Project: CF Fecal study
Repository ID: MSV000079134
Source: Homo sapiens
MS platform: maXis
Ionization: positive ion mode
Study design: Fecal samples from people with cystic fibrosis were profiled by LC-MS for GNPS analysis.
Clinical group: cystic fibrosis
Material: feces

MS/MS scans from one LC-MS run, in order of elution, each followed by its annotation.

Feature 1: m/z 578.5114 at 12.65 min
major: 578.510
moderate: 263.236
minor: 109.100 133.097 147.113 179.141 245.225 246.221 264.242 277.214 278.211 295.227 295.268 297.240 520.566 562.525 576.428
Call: Composition C34H69NNaO4+; not identified further. Another ion of the same compound would help confirm this. (p = 0.96).
Assigned peaks: 578.510 C34H69NNaO4+ (precursor); 295.227 C18H31O3+; 246.221 C17H28N+; 179.141 C10H20NaO+; 109.100 C8H13+

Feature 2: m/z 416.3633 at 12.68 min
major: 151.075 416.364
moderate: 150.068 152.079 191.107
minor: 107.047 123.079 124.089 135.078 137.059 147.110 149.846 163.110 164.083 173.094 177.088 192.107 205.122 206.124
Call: No annotation.

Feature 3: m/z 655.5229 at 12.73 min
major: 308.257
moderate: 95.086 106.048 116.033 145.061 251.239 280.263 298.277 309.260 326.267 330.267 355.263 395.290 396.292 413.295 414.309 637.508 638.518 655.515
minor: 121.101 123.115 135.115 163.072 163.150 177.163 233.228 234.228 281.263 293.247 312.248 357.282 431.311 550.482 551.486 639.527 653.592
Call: C37H71N2O7+; most likely C37H70N2O7 as [M+H]+. No structure assigned. Class: Carboxylic acids and derivatives. (p = 0.97).
Chance of each structure for C37H70N2O7 [M+H]+: 49% CC(C)CCCCCCCCCCCC(=O)OC(CCCCCCCCCCCC(C)C)CC(=O)NCC(=O)NC(CO)C(=O)O; 5% NAGlySer 15:0/17:0, CCCCCCCCCCCCCCC(=O)OC(CCCCCCCC)CCCCCCCC(=O)NCC(=O)NC(CO)C(=O)O; 46% something else
Assigned peaks: 638.518 C37H70N2O6+•; 550.482 C34H64NO4+; 431.311 C22H43N2O6+; 395.290 C22H39N2O4+; 355.263 C24H35O2+; 330.267 C21H34N2O+•; 326.267 C19H36NO3+; 308.257 C19H34NO2+; 293.247 C19H33O2+; 280.263 C18H34NO+; 177.163 C13H21+; 163.072 C5H11N2O4+; 145.061 C5H9N2O3+; 121.101 C9H13+; 116.033 C4H6NO3+; 95.086 C7H11+
